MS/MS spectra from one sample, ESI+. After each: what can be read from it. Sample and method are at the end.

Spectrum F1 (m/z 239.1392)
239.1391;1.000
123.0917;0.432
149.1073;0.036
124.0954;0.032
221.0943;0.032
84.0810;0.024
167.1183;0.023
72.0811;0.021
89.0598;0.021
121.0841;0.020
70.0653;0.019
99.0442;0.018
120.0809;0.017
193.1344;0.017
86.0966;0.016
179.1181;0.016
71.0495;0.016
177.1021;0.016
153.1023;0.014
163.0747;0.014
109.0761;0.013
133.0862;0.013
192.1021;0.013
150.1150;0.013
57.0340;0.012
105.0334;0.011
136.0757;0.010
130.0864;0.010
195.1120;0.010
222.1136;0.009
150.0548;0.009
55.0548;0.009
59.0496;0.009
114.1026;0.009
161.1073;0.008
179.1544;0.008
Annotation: C12H19N2O3+; most likely C12H18N2O3 as [M+H]+. No structure assigned. Retention 38 s.
Fragment ions: 70.0653 C4H8N+; 72.0811 C4H10N+; 84.0810 C5H10N+; 99.0442 C5H7O2+; 123.0917 C7H11N2+; 149.1073 C9H13N2+ (C3H6O3 lost); 167.1183 C9H15N2O+ (C3H4O2 lost); 239.1391 C12H19N2O3+ precursor

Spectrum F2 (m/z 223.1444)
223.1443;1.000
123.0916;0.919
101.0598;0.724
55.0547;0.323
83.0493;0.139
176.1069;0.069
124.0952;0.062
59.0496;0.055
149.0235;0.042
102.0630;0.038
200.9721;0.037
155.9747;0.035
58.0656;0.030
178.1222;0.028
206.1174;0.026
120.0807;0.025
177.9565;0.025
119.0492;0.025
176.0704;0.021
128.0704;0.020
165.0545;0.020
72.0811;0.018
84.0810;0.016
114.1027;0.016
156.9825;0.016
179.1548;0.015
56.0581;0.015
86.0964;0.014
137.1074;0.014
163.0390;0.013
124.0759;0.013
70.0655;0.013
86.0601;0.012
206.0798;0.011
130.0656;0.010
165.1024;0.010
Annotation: The ion is C12H19N2O2+. Retention 41 s.
Fragment ions: 55.0547 C4H7+; 59.0496 C3H7O+; 83.0493 C5H7O+; 101.0598 C5H9O2+; 123.0916 C7H11N2+; 176.1069 C11H14NO+ (CH5NO lost); 223.1443 C12H19N2O2+ precursor

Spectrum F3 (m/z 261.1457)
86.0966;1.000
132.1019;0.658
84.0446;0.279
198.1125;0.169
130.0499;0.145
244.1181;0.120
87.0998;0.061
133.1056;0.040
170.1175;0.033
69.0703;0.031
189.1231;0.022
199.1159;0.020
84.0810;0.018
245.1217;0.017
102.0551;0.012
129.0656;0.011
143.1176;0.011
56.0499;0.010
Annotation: gamma-Glutamylleucine, C11H20N2O5, [M+H]+, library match (level 2). SMILES CC(C)CC(NC(=O)CCC(N)C(=O)O)C(=O)O Isomers are not excluded. Class: Carboxylic acids and derivatives. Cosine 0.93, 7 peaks. Retention 54 s.
Fragment ions: 56.0499 C3H6N+; 84.0446 C4H6NO+; 86.0966 C5H12N+; 102.0551 C4H8NO2+; 130.0499 C5H8NO3+; 132.1019 C6H14NO2+; 170.1175 C9H16NO2+ (C2H5NO3 lost); 198.1125 C10H16NO3+ (CH5NO2 lost); 244.1181 C11H18NO5+ (NH3 lost)

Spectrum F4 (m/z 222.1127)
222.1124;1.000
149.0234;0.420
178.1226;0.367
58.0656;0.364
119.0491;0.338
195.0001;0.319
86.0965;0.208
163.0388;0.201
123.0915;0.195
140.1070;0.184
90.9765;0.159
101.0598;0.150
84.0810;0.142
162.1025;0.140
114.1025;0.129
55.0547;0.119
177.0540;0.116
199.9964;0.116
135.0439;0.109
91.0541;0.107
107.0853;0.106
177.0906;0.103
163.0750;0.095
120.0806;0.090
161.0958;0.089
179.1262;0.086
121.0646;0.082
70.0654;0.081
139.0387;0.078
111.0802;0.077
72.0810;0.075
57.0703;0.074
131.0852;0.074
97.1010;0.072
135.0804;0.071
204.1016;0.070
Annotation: The ion is C12H16NO3+. Retention 64 s.
Fragment ions: 55.0547 C4H7+; 57.0703 C4H9+; 58.0656 C3H8N+; 70.0654 C4H8N+; 72.0810 C4H10N+; 84.0810 C5H10N+; 86.0965 C5H12N+; 91.0541 C7H7+; 97.1010 C7H13+; 101.0598 C5H9O2+; 107.0853 C8H11+; 111.0802 C7H11O+; 119.0491 C8H7O+; 120.0806 C8H10N+; 121.0646 C8H9O+; 131.0852 C10H11+ (C2H5NO3 lost); 135.0439 C8H7O2+ (C4H9NO lost); 135.0804 C9H11O+ (C3H5NO2 lost); 139.0387 C7H7O3+ (C5H9N lost); 140.1070 C8H14NO+ (C4H2O2 lost); 149.0234 C8H5O3+ (C4H11N lost); 161.0958 C11H13O+ (CH3NO2 lost); 163.0388 C9H7O3+ (C3H9N lost); 163.0750 C10H11O2+ (C2H5NO lost); 177.0540 C10H9O3+ (C2H7N lost); 177.0906 C11H13O2+ (CH3NO lost); 178.1226 C11H16NO+ (CO2 lost); 204.1016 C12H14NO2+ (H2O lost); 222.1124 C12H16NO3+ precursor
Possible structures for C12H12O3 [M+NH4]+ (probability): 2,2-Dimethyl-2H-chromene-6-carboxylic acid, CC1(C)C=Cc2cc(C(=O)O)ccc2O1 15%; none of these 85%

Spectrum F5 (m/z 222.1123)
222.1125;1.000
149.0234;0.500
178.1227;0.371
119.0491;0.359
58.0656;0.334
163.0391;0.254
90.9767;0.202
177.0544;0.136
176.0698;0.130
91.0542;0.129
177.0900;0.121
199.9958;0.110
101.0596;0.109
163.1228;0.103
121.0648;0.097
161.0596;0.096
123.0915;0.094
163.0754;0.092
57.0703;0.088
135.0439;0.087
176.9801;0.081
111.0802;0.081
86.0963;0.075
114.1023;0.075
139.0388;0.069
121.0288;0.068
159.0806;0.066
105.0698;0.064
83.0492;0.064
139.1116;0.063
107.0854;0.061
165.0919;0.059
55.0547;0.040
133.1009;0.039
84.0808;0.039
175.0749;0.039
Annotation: The ion is C12H16NO3+. Retention 74 s.
Fragment ions: 55.0547 C4H7+; 57.0703 C4H9+; 58.0656 C3H8N+; 83.0492 C5H7O+; 84.0808 C5H10N+; 86.0963 C5H12N+; 91.0542 C7H7+; 101.0596 C5H9O2+; 105.0698 C8H9+; 107.0854 C8H11+; 111.0802 C7H11O+; 119.0491 C8H7O+; 121.0288 C7H5O2+; 121.0648 C8H9O+; 133.1009 C10H13+ (C2H3NO3 lost); 135.0439 C8H7O2+ (C4H9NO lost); 139.0388 C7H7O3+ (C5H9N lost); 139.1116 C9H15O+ (C3HNO2 lost); 149.0234 C8H5O3+ (C4H11N lost); 159.0806 C11H11O+ (CH5NO2 lost); 161.0596 C10H9O2+ (C2H7NO lost); 163.0391 C9H7O3+ (C3H9N lost); 163.0754 C10H11O2+ (C2H5NO lost); 165.0919 C10H13O2+ (C2H3NO lost); 175.0749 C11H11O2+ (CH5NO lost); 176.0698 C10H10NO2+ (C2H6O lost); 177.0544 C10H9O3+ (C2H7N lost); 177.0900 C11H13O2+ (CH3NO lost); 178.1227 C11H16NO+ (CO2 lost); 222.1125 C12H16NO3+ precursor

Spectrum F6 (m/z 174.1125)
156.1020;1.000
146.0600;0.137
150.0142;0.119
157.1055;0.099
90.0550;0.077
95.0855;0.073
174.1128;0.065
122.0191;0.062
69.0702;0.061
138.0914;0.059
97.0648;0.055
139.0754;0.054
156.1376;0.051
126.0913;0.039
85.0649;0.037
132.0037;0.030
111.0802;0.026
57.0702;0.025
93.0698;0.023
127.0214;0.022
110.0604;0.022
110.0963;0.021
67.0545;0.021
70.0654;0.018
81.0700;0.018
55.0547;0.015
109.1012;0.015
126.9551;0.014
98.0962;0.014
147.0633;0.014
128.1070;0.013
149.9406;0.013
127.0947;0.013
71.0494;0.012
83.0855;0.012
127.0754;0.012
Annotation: The ion is C8H16NO3+. Retention 84 s.
Fragment ions: 69.0702 C5H9+; 90.0550 C3H8NO2+ (C5H8O lost); 95.0855 C7H11+ (CH5NO3 lost); 97.0648 C6H9O+ (C2H7NO2 lost); 138.0914 C8H12NO+ (2 H2O lost); 139.0754 C8H11O2+ (H2O + NH3 lost); 156.1020 C8H14NO2+ (H2O lost); 174.1128 C8H16NO3+ precursor

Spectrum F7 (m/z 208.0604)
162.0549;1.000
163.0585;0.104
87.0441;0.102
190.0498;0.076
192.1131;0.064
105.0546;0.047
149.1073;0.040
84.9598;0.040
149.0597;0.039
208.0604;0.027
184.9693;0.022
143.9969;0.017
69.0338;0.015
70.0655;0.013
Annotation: The ion is C10H10NO4+. Retention 96 s.
Fragment ions: 87.0441 C4H7O2+; 162.0549 C9H8NO2+ (CH2O2 lost); 190.0498 C10H8NO3+ (H2O lost); 208.0604 C10H10NO4+ precursor

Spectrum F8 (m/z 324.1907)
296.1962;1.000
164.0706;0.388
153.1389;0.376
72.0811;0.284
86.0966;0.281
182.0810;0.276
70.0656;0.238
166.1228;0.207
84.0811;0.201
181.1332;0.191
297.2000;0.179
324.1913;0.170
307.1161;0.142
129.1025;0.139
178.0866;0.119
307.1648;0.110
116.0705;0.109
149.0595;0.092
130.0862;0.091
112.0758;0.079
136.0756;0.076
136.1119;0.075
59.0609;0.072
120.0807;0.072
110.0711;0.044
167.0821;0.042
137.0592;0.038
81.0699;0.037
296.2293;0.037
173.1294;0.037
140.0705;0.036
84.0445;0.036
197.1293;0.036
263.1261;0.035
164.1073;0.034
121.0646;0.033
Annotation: Level 4: C16H25N3O4 | [M+H]+. Retention 103 s.
Fragment ions: 59.0609 C2H7N2+; 70.0656 C4H8N+; 72.0811 C4H10N+; 84.0811 C5H10N+; 86.0966 C5H12N+; 110.0711 C5H8N3+; 112.0758 C6H10NO+; 116.0705 C5H10NO2+; 120.0807 C8H10N+; 129.1025 C6H13N2O+; 130.0862 C6H12NO2+; 136.0756 C8H10NO+; 136.1119 C9H14N+; 149.0595 C9H9O2+; 153.1389 C9H17N2+; 164.0706 C9H10NO2+; 166.1228 C10H16NO+; 167.0821 C8H11N2O2+; 178.0866 C10H12NO2+; 181.1332 C10H17N2O+; 182.0810 C9H12NO3+; 296.1962 C15H26N3O3+ (CO lost); 307.1648 C16H23N2O4+ (NH3 lost); 324.1913 C16H26N3O4+ precursor

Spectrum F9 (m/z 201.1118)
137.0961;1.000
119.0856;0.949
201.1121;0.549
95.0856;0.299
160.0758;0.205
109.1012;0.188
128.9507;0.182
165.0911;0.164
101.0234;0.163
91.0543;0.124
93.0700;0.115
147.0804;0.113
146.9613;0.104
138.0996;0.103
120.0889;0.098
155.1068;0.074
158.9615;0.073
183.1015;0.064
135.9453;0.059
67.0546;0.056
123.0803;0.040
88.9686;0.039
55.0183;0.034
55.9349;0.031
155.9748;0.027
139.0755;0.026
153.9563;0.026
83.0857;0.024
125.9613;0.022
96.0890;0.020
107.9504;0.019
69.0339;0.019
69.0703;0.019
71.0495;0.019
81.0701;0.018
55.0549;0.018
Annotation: The ion is C10H17O4+. Retention 122 s.
Fragment ions: 67.0546 C5H7+; 91.0543 C7H7+; 93.0700 C7H9+; 95.0856 C7H11+; 101.0234 C4H5O3+; 109.1012 C8H13+ (C2H4O4 lost); 119.0856 C9H11+ (CH6O4 lost); 137.0961 C9H13O+ (CH2O2 + H2O lost); 147.0804 C10H11O+ (3 H2O lost); 155.1068 C9H15O2+ (CH2O2 lost); 165.0911 C10H13O2+ (2 H2O lost); 183.1015 C10H15O3+ (H2O lost); 201.1121 C10H17O4+ precursor

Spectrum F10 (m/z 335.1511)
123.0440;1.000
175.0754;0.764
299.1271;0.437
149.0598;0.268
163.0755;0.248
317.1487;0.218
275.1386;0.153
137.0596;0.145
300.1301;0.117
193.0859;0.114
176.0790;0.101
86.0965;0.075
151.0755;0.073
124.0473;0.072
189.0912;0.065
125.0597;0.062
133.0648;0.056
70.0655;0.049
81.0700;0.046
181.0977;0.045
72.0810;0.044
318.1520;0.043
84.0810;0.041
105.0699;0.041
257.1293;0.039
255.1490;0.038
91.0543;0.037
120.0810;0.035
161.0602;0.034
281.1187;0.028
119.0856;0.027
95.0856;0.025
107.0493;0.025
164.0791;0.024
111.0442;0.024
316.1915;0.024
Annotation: C18H23O6+; most likely C18H22O6 as [M+H]+. No structure assigned. Retention 123 s.
Fragment ions: 81.0700 C6H9+; 105.0699 C8H9+; 123.0440 C7H7O2+; 125.0597 C7H9O2+; 133.0648 C9H9O+; 137.0596 C8H9O2+; 149.0598 C9H9O2+; 151.0755 C9H11O2+; 163.0755 C10H11O2+; 175.0754 C11H11O2+; 189.0912 C12H13O2+; 193.0859 C11H13O3+; 299.1271 C18H19O4+ (2 H2O lost)

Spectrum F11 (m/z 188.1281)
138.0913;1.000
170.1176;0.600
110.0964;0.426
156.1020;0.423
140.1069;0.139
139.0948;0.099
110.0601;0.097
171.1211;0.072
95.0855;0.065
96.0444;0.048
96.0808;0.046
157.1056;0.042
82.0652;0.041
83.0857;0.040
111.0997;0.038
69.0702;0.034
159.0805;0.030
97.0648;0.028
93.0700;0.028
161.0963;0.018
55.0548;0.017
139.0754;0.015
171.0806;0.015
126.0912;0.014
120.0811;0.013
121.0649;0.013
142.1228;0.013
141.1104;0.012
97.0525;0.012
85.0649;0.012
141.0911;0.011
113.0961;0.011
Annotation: C9H18NO3+; most likely C9H17NO3 as [M+H]+. No structure assigned. Retention 130 s.
Fragment ions: 82.0652 C5H8N+; 95.0855 C7H11+ (C2H7NO3 lost); 96.0444 C5H6NO+ (C4H12O2 lost); 96.0808 C6H10N+ (C3H8O3 lost); 110.0601 C6H8NO+ (C3H10O2 lost); 110.0964 C7H12N+ (C2H6O3 lost); 138.0913 C8H12NO+ (CH6O2 lost); 140.1069 C8H14NO+ (CH4O2 lost); 156.1020 C8H14NO2+ (CH4O lost); 170.1176 C9H16NO2+ (H2O lost)

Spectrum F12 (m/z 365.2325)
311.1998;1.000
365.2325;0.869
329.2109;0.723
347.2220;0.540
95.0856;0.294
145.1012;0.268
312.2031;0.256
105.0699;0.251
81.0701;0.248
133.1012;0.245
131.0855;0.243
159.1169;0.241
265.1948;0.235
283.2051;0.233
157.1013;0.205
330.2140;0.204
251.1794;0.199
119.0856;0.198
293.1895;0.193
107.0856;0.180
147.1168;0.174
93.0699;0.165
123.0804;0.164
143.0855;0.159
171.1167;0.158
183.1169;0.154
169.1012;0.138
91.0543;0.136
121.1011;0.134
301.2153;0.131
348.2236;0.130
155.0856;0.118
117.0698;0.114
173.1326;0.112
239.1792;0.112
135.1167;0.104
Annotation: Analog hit: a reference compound | CC(CCC(=O)O)C1CCC2C3C(=O)C(O)C4CC(O)CCC4(C)C3CCC12C | [M+H]+ | delta -42.0470 | -C3H6. (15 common, 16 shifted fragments) So [M+H]+ of C21H32O5. The link is tentative. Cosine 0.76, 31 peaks. Retention 137 s.
Fragment ions: 81.0701 C6H9+; 91.0543 C7H7+; 93.0699 C7H9+; 95.0856 C7H11+; 105.0699 C8H9+; 107.0856 C8H11+; 117.0698 C9H9+; 119.0856 C9H11+; 123.0804 C8H11O+; 131.0855 C10H11+; 133.1012 C10H13+; 135.1167 C10H15+; 143.0855 C11H11+; 145.1012 C11H13+; 147.1168 C11H15+; 155.0856 C12H11+; 157.1013 C12H13+; 159.1169 C12H15+; 169.1012 C13H13+; 171.1167 C13H15+; 173.1326 C13H17+; 183.1169 C14H15+; 239.1792 C18H23+; 251.1794 C19H23+; 265.1948 C20H25+; 293.1895 C21H25O+ (H8O4 lost); 301.2153 C20H29O2+ (CH2O2 + H2O lost); 311.1998 C21H27O2+ (3 H2O lost); 329.2109 C21H29O3+ (2 H2O lost); 347.2220 C21H31O4+ (H2O lost); 365.2325 C21H33O5+ precursor

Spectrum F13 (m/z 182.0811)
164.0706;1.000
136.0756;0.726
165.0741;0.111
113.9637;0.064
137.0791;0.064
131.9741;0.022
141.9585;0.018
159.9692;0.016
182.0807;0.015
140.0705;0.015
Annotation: The ion is C9H12NO3+. Retention 155 s.
Fragment ions: 136.0756 C8H10NO+ (CH2O2 lost); 164.0706 C9H10NO2+ (H2O lost); 182.0807 C9H12NO3+ precursor

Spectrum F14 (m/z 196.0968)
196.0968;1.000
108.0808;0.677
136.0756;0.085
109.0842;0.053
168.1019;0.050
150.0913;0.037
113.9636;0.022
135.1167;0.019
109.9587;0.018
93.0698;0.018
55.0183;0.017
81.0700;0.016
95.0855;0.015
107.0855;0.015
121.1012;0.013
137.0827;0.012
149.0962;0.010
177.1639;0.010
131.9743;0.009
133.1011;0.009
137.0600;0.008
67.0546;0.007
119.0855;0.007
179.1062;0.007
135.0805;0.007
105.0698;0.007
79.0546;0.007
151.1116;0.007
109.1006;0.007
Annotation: C10H14NO3+; most likely C10H13NO3 as [M+H]+. No structure assigned. Retention 157 s.
Fragment ions: 108.0808 C7H10N+ (C3H4O3 lost); 136.0756 C8H10NO+ (C2H4O2 lost); 150.0913 C9H12NO+ (CH2O2 lost); 168.1019 C9H14NO2+ (CO lost); 196.0968 C10H14NO3+ precursor
Possible structures for C10H13NO3 [M+H]+ (probability): 3-(5-formyl-2,4-dimethyl-1H-pyrrol-3-yl)propanoic acid, Cc1[nH]c(C=O)c(C)c1CCC(=O)O 47%; 3-(2-formyl-4,5-dimethyl-1H-pyrrol-3-yl)propanoic acid, Cc1[nH]c(C=O)c(CCC(=O)O)c1C 4%; 3-(4-ethyl-5-formyl-1H-pyrrol-3-yl)propanoic acid, CCc1c(CCC(=O)O)c[nH]c1C=O 3%; 3-(3-formyl-2,4-dimethylpyrrol-1-yl)propanoic acid, Cc1cn(CCC(=O)O)c(C)c1C=O 3%; none of these 43%

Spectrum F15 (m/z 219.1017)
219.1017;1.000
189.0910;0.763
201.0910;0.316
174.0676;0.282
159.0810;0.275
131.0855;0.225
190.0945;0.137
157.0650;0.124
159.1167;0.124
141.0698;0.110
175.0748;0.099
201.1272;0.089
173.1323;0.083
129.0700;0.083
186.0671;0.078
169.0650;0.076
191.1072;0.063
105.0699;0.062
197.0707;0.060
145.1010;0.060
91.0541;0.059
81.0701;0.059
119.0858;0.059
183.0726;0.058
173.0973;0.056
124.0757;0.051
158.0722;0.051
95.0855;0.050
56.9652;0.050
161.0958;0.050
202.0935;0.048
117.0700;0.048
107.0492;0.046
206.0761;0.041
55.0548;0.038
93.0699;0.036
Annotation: The ion is C13H15O3+. Retention 159 s.
Fragment ions: 55.0548 C4H7+; 81.0701 C6H9+; 91.0541 C7H7+; 93.0699 C7H9+; 95.0855 C7H11+; 105.0699 C8H9+; 107.0492 C7H7O+; 117.0700 C9H9+; 119.0858 C9H11+; 129.0700 C10H9+ (C3H6O3 lost); 131.0855 C10H11+ (C3H4O3 lost); 141.0698 C11H9+ (C2H6O3 lost); 145.1010 C11H13+ (C2H2O3 lost); 157.0650 C11H9O+ (C2H6O2 lost); 159.0810 C11H11O+ (C2H4O2 lost); 161.0958 C11H13O+ (C2H2O2 lost); 169.0650 C12H9O+ (CH6O2 lost); 174.0676 C11H10O2+•; 175.0748 C11H11O2+ (C2H4O lost); 186.0671 C12H10O2+•; 189.0910 C12H13O2+ (CH2O lost); 191.1072 C12H15O2+ (CO lost); 201.0910 C13H13O2+ (H2O lost); 219.1017 C13H15O3+ precursor

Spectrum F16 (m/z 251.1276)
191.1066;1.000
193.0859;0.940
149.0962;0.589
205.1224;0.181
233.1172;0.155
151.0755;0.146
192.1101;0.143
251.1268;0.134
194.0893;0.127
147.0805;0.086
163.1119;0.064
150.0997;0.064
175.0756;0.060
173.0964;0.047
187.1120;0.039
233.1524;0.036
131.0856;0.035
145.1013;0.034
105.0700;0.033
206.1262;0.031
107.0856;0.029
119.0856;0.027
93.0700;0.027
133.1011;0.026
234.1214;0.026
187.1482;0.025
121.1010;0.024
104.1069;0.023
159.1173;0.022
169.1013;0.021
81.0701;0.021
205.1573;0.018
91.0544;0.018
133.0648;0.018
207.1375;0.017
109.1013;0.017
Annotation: C14H19O4+; most likely C14H18O4 as [M+H]+. No structure assigned. Retention 163 s.
Fragment ions: 147.0805 C10H11O+; 149.0962 C10H13O+; 151.0755 C9H11O2+; 163.1119 C11H15O+ (C3H4O3 lost); 173.0964 C12H13O+ (C2H6O3 lost); 175.0756 C11H11O2+ (C3H8O2 lost); 191.1066 C12H15O2+ (C2H4O2 lost); 193.0859 C11H13O3+ (C3H6O lost); 205.1224 C13H17O2+ (CH2O2 lost); 233.1172 C14H17O3+ (H2O lost); 251.1268 C14H19O4+ precursor

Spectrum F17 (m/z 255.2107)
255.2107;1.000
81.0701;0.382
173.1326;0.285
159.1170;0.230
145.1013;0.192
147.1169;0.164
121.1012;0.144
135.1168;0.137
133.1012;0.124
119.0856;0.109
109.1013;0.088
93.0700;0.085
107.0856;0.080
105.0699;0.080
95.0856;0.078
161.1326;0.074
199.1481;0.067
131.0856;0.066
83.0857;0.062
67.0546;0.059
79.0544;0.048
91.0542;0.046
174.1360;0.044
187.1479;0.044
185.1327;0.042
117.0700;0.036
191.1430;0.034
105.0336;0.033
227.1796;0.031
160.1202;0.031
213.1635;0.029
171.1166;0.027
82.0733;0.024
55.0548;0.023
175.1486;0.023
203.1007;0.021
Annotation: The ion is C19H27+. Class: Steroids and steroid derivatives. Retention 169 s.
Fragment ions: 55.0548 C4H7+; 67.0546 C5H7+; 79.0544 C6H7+; 81.0701 C6H9+; 83.0857 C6H11+; 91.0542 C7H7+; 93.0700 C7H9+; 95.0856 C7H11+; 105.0699 C8H9+; 107.0856 C8H11+; 109.1013 C8H13+; 117.0700 C9H9+; 119.0856 C9H11+; 131.0856 C10H11+; 133.1012 C10H13+; 135.1168 C10H15+; 145.1013 C11H13+; 147.1169 C11H15+; 159.1170 C12H15+ (C7H12 lost); 161.1326 C12H17+ (C7H10 lost); 171.1166 C13H15+ (C6H12 lost); 173.1326 C13H17+ (C6H10 lost); 175.1486 C13H19+ (C6H8 lost); 185.1327 C14H17+ (C5H10 lost); 187.1479 C14H19+ (C5H8 lost); 199.1481 C15H19+ (C4H8 lost); 213.1635 C16H21+ (C3H6 lost); 227.1796 C17H23+ (C2H4 lost); 255.2107 C19H27+ precursor

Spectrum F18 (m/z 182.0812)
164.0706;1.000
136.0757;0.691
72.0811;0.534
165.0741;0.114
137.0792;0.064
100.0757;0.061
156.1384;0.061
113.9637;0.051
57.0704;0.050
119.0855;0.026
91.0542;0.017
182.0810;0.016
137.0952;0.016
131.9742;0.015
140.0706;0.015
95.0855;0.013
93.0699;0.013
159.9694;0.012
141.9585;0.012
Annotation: The ion is C9H12NO3+. Retention 172 s.
Fragment ions: 57.0704 C4H9+; 100.0757 C5H10NO+ (C4H2O2 lost); 136.0757 C8H10NO+ (CH2O2 lost); 164.0706 C9H10NO2+ (H2O lost); 182.0810 C9H12NO3+ precursor

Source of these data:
Organism or sample type: Rattus norvegicus
MS platform: Q Exactive
Sample: material: feces
Data set: ONR RatStudy
